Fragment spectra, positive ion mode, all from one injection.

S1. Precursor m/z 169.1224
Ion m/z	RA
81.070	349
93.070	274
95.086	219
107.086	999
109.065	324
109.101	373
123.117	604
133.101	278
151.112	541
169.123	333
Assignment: The ion is C10H17O2+. Retention 1106 s.
Assigned peaks: 81.070: C6H9+ (loss of C4H8O2); 93.070: C7H9+ (loss of C3H8O2); 95.086: C7H11+ (loss of C3H6O2); 107.086: C8H11+ (loss of C2H6O2); 109.065: C7H9O+ (loss of C3H8O); 109.101: C8H13+ (loss of C2H4O2); 123.117: C9H15+ (loss of CH2O2); 133.101: C10H13+ (loss of 2 H2O); 151.112: C10H15O+ (loss of H2O); 169.123: C10H17O2+ precursor

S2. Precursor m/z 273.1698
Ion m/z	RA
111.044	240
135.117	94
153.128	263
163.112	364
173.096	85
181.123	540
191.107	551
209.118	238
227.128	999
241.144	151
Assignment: Ion C14H25O5+, likely [M+H]+ of C14H24O5; structure open. Retention 1085 s.
Assigned peaks: 111.044: C6H7O2+; 135.117: C10H15+; 153.128: C10H17O+; 163.112: C11H15O+; 173.096: C12H13O+; 181.123: C11H17O2+ (loss of C3H8O3); 191.107: C12H15O2+ (loss of C2H10O3); 209.118: C12H17O3+ (loss of C2H8O2); 227.128: C12H19O4+ (loss of C2H6O); 241.144: C13H21O4+ (loss of CH4O)

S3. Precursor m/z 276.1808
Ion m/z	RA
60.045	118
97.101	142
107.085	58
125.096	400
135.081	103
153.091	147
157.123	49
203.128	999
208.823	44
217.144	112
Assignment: The ion is C13H26NO5+. Retention 1099 s.
Assigned peaks: 60.045: C2H6NO+; 97.101: C7H13+; 107.085: C8H11+; 125.096: C8H13O+; 135.081: C9H11O+; 157.123: C9H17O2+; 203.128: C10H19O4+ (loss of C3H7NO); 217.144: C11H21O4+ (loss of C2H5NO)

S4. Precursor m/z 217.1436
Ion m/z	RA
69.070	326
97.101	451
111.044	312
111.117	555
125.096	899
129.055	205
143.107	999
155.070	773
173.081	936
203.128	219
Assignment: The ion is C11H21O4+. Retention 1088 s.
Assigned peaks: 69.070: C5H9+; 97.101: C7H13+; 111.044: C6H7O2+; 111.117: C8H15+; 125.096: C8H13O+ (loss of C3H8O3); 129.055: C6H9O3+ (loss of C5H12O); 143.107: C8H15O2+ (loss of C3H6O2); 155.070: C8H11O3+ (loss of C3H10O); 173.081: C8H13O4+ (loss of C3H8); 203.128: C10H19O4+ (loss of CH2)

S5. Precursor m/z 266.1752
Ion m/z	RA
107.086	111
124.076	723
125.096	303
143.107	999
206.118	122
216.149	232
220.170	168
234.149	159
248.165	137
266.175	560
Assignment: The ion is C15H24NO3+. Retention 1104 s.
Assigned peaks: 107.086: C8H11+; 124.076: C7H10NO+; 125.096: C8H13O+; 143.107: C8H15O2+; 206.118: C12H16NO2+ (loss of C3H8O); 220.170: C14H22NO+ (loss of CH2O2); 234.149: C14H20NO2+ (loss of CH4O); 248.165: C15H22NO2+ (loss of H2O); 266.175: C15H24NO3+ precursor

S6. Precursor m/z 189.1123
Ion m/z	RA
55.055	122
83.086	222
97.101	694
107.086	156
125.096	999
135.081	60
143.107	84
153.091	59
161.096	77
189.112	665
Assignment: Ion C9H17O4+, likely [M+H]+ of C9H16O4; structure open. Likely class: Fatty Acyls. Retention 1098 s.
Candidates for C9H16O4 [M+H]+, with the chance of each: Azelaic acid, O=C(O)CCCCCCCC(=O)O 25%; 3-ethylheptanedioic acid, CCC(CCCC(=O)O)CC(=O)O 3%; 3,4-dimethylheptanedioic acid, CC(CCC(=O)O)C(C)CC(=O)O 3%; other 69%
Assigned peaks: 55.055: C4H7+; 83.086: C6H11+; 97.101: C7H13+ (loss of C2H4O4); 107.086: C8H11+ (loss of CH6O4); 125.096: C8H13O+ (loss of CH2O2 + H2O); 135.081: C9H11O+ (loss of 3 H2O); 143.107: C8H15O2+ (loss of CH2O2); 153.091: C9H13O2+ (loss of 2 H2O); 189.112: C9H17O4+ precursor

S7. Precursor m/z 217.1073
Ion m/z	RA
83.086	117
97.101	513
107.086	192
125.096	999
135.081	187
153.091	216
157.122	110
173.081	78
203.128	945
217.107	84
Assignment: The ion is C10H17O5+. Retention 1109 s.
Assigned peaks: 83.086: C6H11+; 97.101: C7H13+; 107.086: C8H11+; 125.096: C8H13O+ (loss of C2H4O4); 135.081: C9H11O+ (loss of CH6O4); 153.091: C9H13O2+ (loss of CH2O2 + H2O); 173.081: C8H13O4+ (loss of C2H4O); 217.107: C10H17O5+ precursor

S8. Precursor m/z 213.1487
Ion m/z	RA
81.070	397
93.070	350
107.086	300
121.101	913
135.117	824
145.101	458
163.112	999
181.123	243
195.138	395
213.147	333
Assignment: The ion is C12H21O3+. Retention 1098 s.
Assigned peaks: 81.070: C6H9+; 93.070: C7H9+; 107.086: C8H11+; 135.117: C10H15+ (loss of C2H6O3); 145.101: C11H13+ (loss of CH8O3); 163.112: C11H15O+ (loss of CH6O2); 181.123: C11H17O2+ (loss of CH4O); 195.138: C12H19O2+ (loss of H2O); 213.147: C12H21O3+ precursor

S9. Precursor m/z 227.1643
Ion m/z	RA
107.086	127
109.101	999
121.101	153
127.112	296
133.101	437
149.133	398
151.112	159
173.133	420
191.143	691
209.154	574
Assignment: Ion C13H23O3+, likely [M+H]+ of C13H22O3; structure open. Retention 1111 s.
Assigned peaks: 107.086: C8H11+; 109.101: C8H13+; 127.112: C8H15O+; 133.101: C10H13+ (loss of C3H10O3); 149.133: C11H17+ (loss of C2H6O3); 151.112: C10H15O+ (loss of C3H8O2); 173.133: C13H17+ (loss of 3 H2O); 191.143: C13H19O+ (loss of 2 H2O); 209.154: C13H21O2+ (loss of H2O)

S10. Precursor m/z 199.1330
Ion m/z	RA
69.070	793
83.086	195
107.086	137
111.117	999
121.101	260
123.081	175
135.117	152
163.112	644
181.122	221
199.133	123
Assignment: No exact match. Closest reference: 10-Hydroxydecanoic acid, O=C(O)CCCCCCCCCO ([M+H-H2O]+ 171.1380), shifted by +27.9949 (+CO). (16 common, 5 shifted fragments) That gives C11H19O3+. The formula is firmer than the structure. Retention 1101 s.
Assigned peaks: 69.070: C5H9+; 83.086: C6H11+; 107.086: C8H11+ (loss of C3H8O3); 111.117: C8H15+ (loss of C3H4O3); 123.081: C8H11O+ (loss of C3H8O2); 135.117: C10H15+ (loss of CH2O2 + H2O); 163.112: C11H15O+ (loss of 2 H2O); 181.122: C11H17O2+ (loss of H2O); 199.133: C11H19O3+ precursor

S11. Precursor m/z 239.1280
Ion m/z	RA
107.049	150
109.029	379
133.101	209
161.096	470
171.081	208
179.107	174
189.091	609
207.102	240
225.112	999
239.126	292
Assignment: The ion is C13H19O4+. Retention 1087 s.
Assigned peaks: 107.049: C7H7O+; 109.029: C6H5O2+; 133.101: C10H13+; 161.096: C11H13O+ (loss of C2H6O3); 171.081: C12H11O+ (loss of CH8O3); 179.107: C11H15O2+ (loss of C2H4O2); 189.091: C12H13O2+ (loss of CH6O2); 207.102: C12H15O3+ (loss of CH4O); 225.112: C12H17O4+ (loss of CH2); 239.126: C13H19O4+ precursor

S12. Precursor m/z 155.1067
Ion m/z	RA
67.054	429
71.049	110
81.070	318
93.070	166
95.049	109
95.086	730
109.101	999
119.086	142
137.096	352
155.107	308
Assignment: The ion is C9H15O2+. Retention 1084 s.
Assigned peaks: 67.054: C5H7+ (loss of C4H8O2); 71.049: C4H7O+ (loss of C5H8O); 81.070: C6H9+ (loss of C3H6O2); 93.070: C7H9+ (loss of C2H6O2); 95.049: C6H7O+ (loss of C3H8O); 95.086: C7H11+ (loss of C2H4O2); 109.101: C8H13+ (loss of CH2O2); 119.086: C9H11+ (loss of 2 H2O); 137.096: C9H13O+ (loss of H2O); 155.107: C9H15O2+ precursor

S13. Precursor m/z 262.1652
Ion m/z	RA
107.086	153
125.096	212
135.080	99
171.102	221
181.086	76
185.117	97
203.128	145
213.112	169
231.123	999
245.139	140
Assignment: The ion is C12H24NO5+. Retention 1087 s.
Assigned peaks: 107.086: C8H11+; 125.096: C8H13O+; 135.080: C9H11O+; 171.102: C9H15O3+ (loss of C3H9NO2); 181.086: C10H13O3+ (loss of C2H11NO2); 185.117: C10H17O3+ (loss of C2H7NO2); 203.128: C10H19O4+ (loss of C2H5NO); 213.112: C11H17O4+ (loss of CH7NO); 231.123: C11H19O5+ (loss of CH5N); 245.139: C12H21O5+ (loss of NH3)

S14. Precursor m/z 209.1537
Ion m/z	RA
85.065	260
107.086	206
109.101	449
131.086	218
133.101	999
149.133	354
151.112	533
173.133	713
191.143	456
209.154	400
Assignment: The ion is C13H21O2+. May be an in-source fragment of S9. Retention 1110 s.
Assigned peaks: 85.065: C5H9O+; 107.086: C8H11+; 109.101: C8H13+; 131.086: C10H11+ (loss of C3H10O2); 133.101: C10H13+ (loss of C3H8O2); 149.133: C11H17+ (loss of C2H4O2); 151.112: C10H15O+ (loss of C3H6O); 173.133: C13H17+ (loss of 2 H2O); 191.143: C13H19O+ (loss of H2O); 209.154: C13H21O2+ precursor

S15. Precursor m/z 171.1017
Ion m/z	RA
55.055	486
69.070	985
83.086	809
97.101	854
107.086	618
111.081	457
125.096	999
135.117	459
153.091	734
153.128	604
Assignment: The ion is C9H15O3+. Retention 1102 s.
Assigned peaks: 55.055: C4H7+; 69.070: C5H9+; 83.086: C6H11+ (loss of C3H4O3); 97.101: C7H13+ (loss of C2H2O3); 107.086: C8H11+ (loss of CH2O2 + H2O); 111.081: C7H11O+ (loss of C2H4O2); 125.096: C8H13O+ (loss of CH2O2); 153.091: C9H13O2+ (loss of H2O)

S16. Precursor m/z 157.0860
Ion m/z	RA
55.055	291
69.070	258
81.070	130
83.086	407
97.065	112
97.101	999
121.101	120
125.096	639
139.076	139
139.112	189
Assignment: The ion is C8H13O3+. Retention 1100 s.
Assigned peaks: 55.055: C4H7+; 69.070: C5H9+ (loss of C3H4O3); 81.070: C6H9+ (loss of C2H4O3); 83.086: C6H11+ (loss of C2H2O3); 97.065: C6H9O+ (loss of C2H4O2); 139.076: C8H11O2+ (loss of H2O)

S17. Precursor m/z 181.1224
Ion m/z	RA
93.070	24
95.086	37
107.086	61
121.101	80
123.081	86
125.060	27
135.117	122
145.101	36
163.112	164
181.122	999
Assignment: Neutral formula C11H16O2 ([M+H]+); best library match Dihydroactinidiolide, SMILES CC1(C)CCCC2(C)OC(=O)C=C12. Retention 1103 s.
Assigned peaks: 93.070: C7H9+ (loss of C4H8O2); 95.086: C7H11+ (loss of C4H6O2); 107.086: C8H11+ (loss of C3H6O2); 123.081: C8H11O+ (loss of C3H6O); 125.060: C7H9O2+ (loss of C4H8); 135.117: C10H15+ (loss of CH2O2); 145.101: C11H13+ (loss of 2 H2O); 163.112: C11H15O+ (loss of H2O); 181.122: C11H17O2+ precursor

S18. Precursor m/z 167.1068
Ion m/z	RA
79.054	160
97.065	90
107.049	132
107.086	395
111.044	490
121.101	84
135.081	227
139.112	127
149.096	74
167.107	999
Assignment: The ion is C10H15O2+. Retention 1085 s.
Assigned peaks: 79.054: C6H7+ (loss of C4H8O2); 97.065: C6H9O+ (loss of C4H6O); 107.049: C7H7O+ (loss of C3H8O); 107.086: C8H11+ (loss of C2H4O2); 111.044: C6H7O2+ (loss of C4H8); 135.081: C9H11O+ (loss of CH4O); 139.112: C9H15O+ (loss of CO); 149.096: C10H13O+ (loss of H2O); 167.107: C10H15O2+ precursor

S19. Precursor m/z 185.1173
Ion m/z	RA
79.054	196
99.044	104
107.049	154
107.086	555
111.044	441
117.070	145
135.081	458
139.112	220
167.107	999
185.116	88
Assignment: The ion is C10H17O3+. Retention 1083 s.
Assigned peaks: 79.054: C6H7+; 99.044: C5H7O2+ (loss of C5H10O); 107.049: C7H7O+ (loss of C3H10O2); 107.086: C8H11+ (loss of C2H6O3); 111.044: C6H7O2+ (loss of C4H10O); 117.070: C9H9+ (loss of CH8O3); 135.081: C9H11O+ (loss of CH6O2); 139.112: C9H15O+ (loss of CH2O2); 167.107: C10H15O2+ (loss of H2O); 185.116: C10H17O3+ precursor

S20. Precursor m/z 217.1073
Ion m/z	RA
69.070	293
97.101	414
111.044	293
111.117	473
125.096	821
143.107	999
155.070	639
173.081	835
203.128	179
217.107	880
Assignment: The ion is C10H17O5+. Retention 1087 s.
Assigned peaks: 69.070: C5H9+; 97.101: C7H13+; 111.044: C6H7O2+; 111.117: C8H15+; 125.096: C8H13O+ (loss of C2H4O4); 143.107: C8H15O2+ (loss of C2H2O3); 155.070: C8H11O3+ (loss of C2H6O2); 173.081: C8H13O4+ (loss of C2H4O); 217.107: C10H17O5+ precursor

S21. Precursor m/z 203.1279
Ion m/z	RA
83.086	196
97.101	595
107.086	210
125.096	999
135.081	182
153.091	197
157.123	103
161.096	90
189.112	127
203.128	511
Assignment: The ion is C10H19O4+. Retention 1118 s.
Assigned peaks: 83.086: C6H11+; 97.101: C7H13+; 107.086: C8H11+ (loss of C2H8O4); 125.096: C8H13O+ (loss of C2H6O3); 135.081: C9H11O+ (loss of CH8O3); 153.091: C9H13O2+ (loss of CH6O2); 157.123: C9H17O2+ (loss of CH2O2); 189.112: C9H17O4+ (loss of CH2); 203.128: C10H19O4+ precursor

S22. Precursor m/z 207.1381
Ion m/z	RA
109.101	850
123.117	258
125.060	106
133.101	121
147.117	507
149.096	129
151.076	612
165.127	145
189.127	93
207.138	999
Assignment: The ion is C13H19O2+. Retention 1112 s.
Assigned peaks: 109.101: C8H13+ (loss of C5H6O2); 123.117: C9H15+ (loss of C4H4O2); 125.060: C7H9O2+ (loss of C6H10); 133.101: C10H13+ (loss of C3H6O2); 147.117: C11H15+ (loss of C2H4O2); 149.096: C10H13O+ (loss of C3H6O); 151.076: C9H11O2+ (loss of C4H8); 165.127: C11H17O+ (loss of C2H2O); 189.127: C13H17O+ (loss of H2O); 207.138: C13H19O2+ precursor

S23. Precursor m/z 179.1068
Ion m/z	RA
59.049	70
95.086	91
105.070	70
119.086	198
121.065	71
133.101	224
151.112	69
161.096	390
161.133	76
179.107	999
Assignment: The ion is C11H15O2+. Retention 1099 s.
Assigned peaks: 59.049: C3H7O+; 95.086: C7H11+ (loss of C4H4O2); 105.070: C8H9+ (loss of C3H6O2); 119.086: C9H11+ (loss of C2H4O2); 121.065: C8H9O+ (loss of C3H6O); 133.101: C10H13+ (loss of CH2O2); 151.112: C10H15O+ (loss of CO); 161.096: C11H13O+ (loss of H2O); 179.107: C11H15O2+ precursor

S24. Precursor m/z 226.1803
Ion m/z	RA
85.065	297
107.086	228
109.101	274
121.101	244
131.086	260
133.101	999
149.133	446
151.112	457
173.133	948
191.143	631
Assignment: The ion is C13H24NO2+. Retention 1111 s.
Assigned peaks: 85.065: C5H9O+; 107.086: C8H11+; 109.101: C8H13+; 131.086: C10H11+ (loss of C3H13NO2); 133.101: C10H13+ (loss of C3H11NO2); 149.133: C11H17+ (loss of C2H7NO2); 151.112: C10H15O+ (loss of C3H9NO); 173.133: C13H17+ (loss of 2 H2O + NH3); 191.143: C13H19O+ (loss of H2O + NH3)

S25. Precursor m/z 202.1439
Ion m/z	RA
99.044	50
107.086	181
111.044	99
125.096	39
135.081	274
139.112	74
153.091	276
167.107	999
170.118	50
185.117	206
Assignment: Ion C10H20NO3+, likely [M+NH4]+ of C10H16O3; structure open. Retention 1086 s.
Assigned peaks: 99.044: C5H7O2+; 107.086: C8H11+ (loss of C2H9NO3); 111.044: C6H7O2+ (loss of C4H13NO); 135.081: C9H11O+ (loss of CH9NO2); 139.112: C9H15O+ (loss of CH5NO2); 153.091: C9H13O2+ (loss of CH7NO); 167.107: C10H15O2+ (loss of H2O + NH3); 170.118: C9H16NO2+ (loss of CH4O); 185.117: C10H17O3+ (loss of NH3)

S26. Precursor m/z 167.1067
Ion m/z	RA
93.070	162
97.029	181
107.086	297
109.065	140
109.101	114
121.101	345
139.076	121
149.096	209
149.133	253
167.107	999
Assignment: The ion is C10H15O2+. Retention 1117 s.
Assigned peaks: 93.070: C7H9+ (loss of C3H6O2); 97.029: C5H5O2+ (loss of C5H10); 107.086: C8H11+ (loss of C2H4O2); 109.065: C7H9O+ (loss of C3H6O); 109.101: C8H13+ (loss of C2H2O2); 139.076: C8H11O2+ (loss of C2H4); 149.096: C10H13O+ (loss of H2O); 167.107: C10H15O2+ precursor

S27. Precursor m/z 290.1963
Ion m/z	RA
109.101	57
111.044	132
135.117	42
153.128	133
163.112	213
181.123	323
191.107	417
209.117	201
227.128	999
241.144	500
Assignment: Ion C14H28NO5+, likely [M+NH4]+ of C14H24O5; structure open. Retention 1083 s.
Assigned peaks: 109.101: C8H13+; 111.044: C6H7O2+; 135.117: C10H15+; 153.128: C10H17O+; 163.112: C11H15O+; 181.123: C11H17O2+; 191.107: C12H15O2+ (loss of C2H13NO3); 209.117: C12H17O3+ (loss of C2H11NO2); 227.128: C12H19O4+ (loss of C2H9NO); 241.144: C13H21O4+ (loss of CH7NO)

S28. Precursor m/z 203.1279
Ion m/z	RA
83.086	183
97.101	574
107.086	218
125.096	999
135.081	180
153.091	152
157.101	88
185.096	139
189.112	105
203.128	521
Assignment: The ion is C10H19O4+. Retention 1096 s.
Assigned peaks: 83.086: C6H11+; 97.101: C7H13+; 107.086: C8H11+ (loss of C2H8O4); 125.096: C8H13O+ (loss of C2H6O3); 135.081: C9H11O+ (loss of CH8O3); 153.091: C9H13O2+ (loss of CH6O2); 189.112: C9H17O4+ (loss of CH2); 203.128: C10H19O4+ precursor

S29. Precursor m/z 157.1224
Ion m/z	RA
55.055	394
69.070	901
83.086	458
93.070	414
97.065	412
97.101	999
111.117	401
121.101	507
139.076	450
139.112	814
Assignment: Ion C9H17O2+, likely [M+H]+ of C9H16O2; structure open. Retention 1105 s.
Candidates for C9H16O2 [M+H]+, with the chance of each: Delta-nonalactone, CCCCC1CCCC(=O)O1 10%; Allyl hexanoate, C=CCOC(=O)CCCCC 8%; Hept-trans-2-en-1-yl acetate, CCCCC=CCOC(C)=O 6%; 8-ethyloxocan-2-one, CCC1CCCCCC(=O)O1 6%; -Nonanolactone, CCCCCC1CCC(=O)O1 5%; other 65%
Assigned peaks: 55.055: C4H7+; 69.070: C5H9+ (loss of C4H8O2); 83.086: C6H11+ (loss of C3H6O2); 93.070: C7H9+ (loss of C2H8O2); 97.065: C6H9O+ (loss of C3H8O); 97.101: C7H13+ (loss of C2H4O2); 111.117: C8H15+ (loss of CH2O2); 139.112: C9H15O+ (loss of H2O)

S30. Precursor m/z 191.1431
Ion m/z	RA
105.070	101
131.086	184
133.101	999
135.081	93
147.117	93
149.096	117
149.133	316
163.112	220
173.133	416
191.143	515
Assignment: The ion is C13H19O+. Co-elutes with S24, which gives this ion as a fragment: possibly formed in the source. Retention 1110 s.
Assigned peaks: 105.070: C8H9+ (loss of C5H10O); 131.086: C10H11+ (loss of C3H8O); 133.101: C10H13+ (loss of C3H6O); 135.081: C9H11O+ (loss of C4H8); 147.117: C11H15+ (loss of C2H4O); 149.096: C10H13O+ (loss of C3H6); 149.133: C11H17+ (loss of C2H2O); 163.112: C11H15O+ (loss of C2H4); 173.133: C13H17+ (loss of H2O); 191.143: C13H19O+ precursor

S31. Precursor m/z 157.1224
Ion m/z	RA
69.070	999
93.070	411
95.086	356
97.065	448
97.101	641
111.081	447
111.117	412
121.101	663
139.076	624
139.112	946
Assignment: Ion C9H17O2+, likely [M+H]+ of C9H16O2; structure open. Retention 1084 s.
Candidates for C9H16O2 [M+H]+, with the chance of each: Delta-nonalactone, CCCCC1CCCC(=O)O1 10%; Allyl hexanoate, C=CCOC(=O)CCCCC 8%; Hept-trans-2-en-1-yl acetate, CCCCC=CCOC(C)=O 6%; 8-ethyloxocan-2-one, CCC1CCCCCC(=O)O1 6%; -Nonanolactone, CCCCCC1CCC(=O)O1 5%; other 65%
Assigned peaks: 69.070: C5H9+ (loss of C4H8O2); 93.070: C7H9+ (loss of C2H8O2); 95.086: C7H11+ (loss of C2H6O2); 97.065: C6H9O+ (loss of C3H8O); 97.101: C7H13+ (loss of C2H4O2); 111.081: C7H11O+ (loss of C2H6O); 111.117: C8H15+ (loss of CH2O2); 139.112: C9H15O+ (loss of H2O)

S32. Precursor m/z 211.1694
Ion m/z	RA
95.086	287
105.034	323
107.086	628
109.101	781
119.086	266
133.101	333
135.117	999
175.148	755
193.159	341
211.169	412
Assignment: Ion C13H23O2+, likely [M+H]+ of C13H22O2; structure open. Retention 1089 s.
Assigned peaks: 95.086: C7H11+; 107.086: C8H11+; 109.101: C8H13+; 133.101: C10H13+ (loss of C3H10O2); 135.117: C10H15+ (loss of C3H8O2); 175.148: C13H19+ (loss of 2 H2O); 193.159: C13H21O+ (loss of H2O); 211.169: C13H23O2+ precursor

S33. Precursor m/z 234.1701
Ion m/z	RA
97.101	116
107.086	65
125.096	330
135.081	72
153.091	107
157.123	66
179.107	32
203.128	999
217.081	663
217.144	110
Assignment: Ion C11H24NO4+, likely [M+NH4]+ of C11H20O4; structure open. Retention 1111 s.
Candidates for C11H20O4 [M+NH4]+, with the chance of each: Dimethyl azelate, COC(=O)CCCCCCCC(=O)OC 51%; 10-Methoxy-10-oxodecanoic acid, COC(=O)CCCCCCCCC(=O)O 6%; other 43%
Assigned peaks: 97.101: C7H13+; 107.086: C8H11+; 125.096: C8H13O+; 135.081: C9H11O+ (loss of C2H13NO3); 153.091: C9H13O2+ (loss of C2H11NO2); 157.123: C9H17O2+ (loss of C2H7NO2); 203.128: C10H19O4+ (loss of CH5N); 217.144: C11H21O4+ (loss of NH3)

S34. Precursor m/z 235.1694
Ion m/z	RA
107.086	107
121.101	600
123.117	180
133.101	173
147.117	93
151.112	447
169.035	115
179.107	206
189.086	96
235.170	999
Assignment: The ion is C15H23O2+. Retention 1083 s.
Assigned peaks: 107.086: C8H11+; 123.117: C9H15+; 133.101: C10H13+; 147.117: C11H15+ (loss of C4H8O2); 151.112: C10H15O+ (loss of C5H8O); 179.107: C11H15O2+ (loss of C4H8); 235.170: C15H23O2+ precursor

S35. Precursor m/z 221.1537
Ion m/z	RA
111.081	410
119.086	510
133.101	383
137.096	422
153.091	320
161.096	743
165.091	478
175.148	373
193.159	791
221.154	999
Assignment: The ion is C14H21O2+. Retention 1092 s.
Assigned peaks: 111.081: C7H11O+; 119.086: C9H11+; 133.101: C10H13+ (loss of C4H8O2); 137.096: C9H13O+ (loss of C5H8O); 153.091: C9H13O2+ (loss of C5H8); 161.096: C11H13O+ (loss of C3H8O); 165.091: C10H13O2+ (loss of C4H8); 175.148: C13H19+ (loss of CH2O2); 193.159: C13H21O+ (loss of CO); 221.154: C14H21O2+ precursor

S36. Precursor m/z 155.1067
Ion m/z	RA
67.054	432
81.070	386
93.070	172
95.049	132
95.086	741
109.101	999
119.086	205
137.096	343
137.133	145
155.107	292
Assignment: Ion C9H15O2+, likely [M+H]+ of C9H14O2; structure open. Retention 1112 s.
Candidates for C9H14O2 [M+H]+, with the chance of each: 5-pent-1-enyloxolan-2-one, CCCC=CC1CCC(=O)O1 18%; other 82%
Assigned peaks: 67.054: C5H7+ (loss of C4H8O2); 81.070: C6H9+ (loss of C3H6O2); 93.070: C7H9+ (loss of C2H6O2); 95.049: C6H7O+ (loss of C3H8O); 95.086: C7H11+ (loss of C2H4O2); 109.101: C8H13+ (loss of CH2O2); 119.086: C9H11+ (loss of 2 H2O); 137.096: C9H13O+ (loss of H2O); 155.107: C9H15O2+ precursor

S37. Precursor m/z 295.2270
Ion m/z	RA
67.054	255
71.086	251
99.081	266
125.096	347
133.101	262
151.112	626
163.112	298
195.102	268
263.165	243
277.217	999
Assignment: The ion is C18H31O3+. Retention 1116 s.
Assigned peaks: 67.054: C5H7+; 71.086: C5H11+; 99.081: C6H11O+; 125.096: C8H13O+; 133.101: C10H13+; 151.112: C10H15O+; 163.112: C11H15O+; 195.102: C11H15O3+; 277.217: C18H29O2+ (loss of H2O)

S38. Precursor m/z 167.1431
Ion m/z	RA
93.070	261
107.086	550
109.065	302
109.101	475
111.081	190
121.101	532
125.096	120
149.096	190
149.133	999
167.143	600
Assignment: The ion is C11H19O+. Retention 1113 s.
Assigned peaks: 93.070: C7H9+ (loss of C4H10O); 107.086: C8H11+ (loss of C3H8O); 109.065: C7H9O+ (loss of C4H10); 109.101: C8H13+ (loss of C3H6O); 111.081: C7H11O+ (loss of C4H8); 125.096: C8H13O+ (loss of C3H6); 149.133: C11H17+ (loss of H2O); 167.143: C11H19O+ precursor

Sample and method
Source given for the study: environmental samples
Extract: PPL solid-phase extraction
Method: laboratory 24
Material: algae extract
Data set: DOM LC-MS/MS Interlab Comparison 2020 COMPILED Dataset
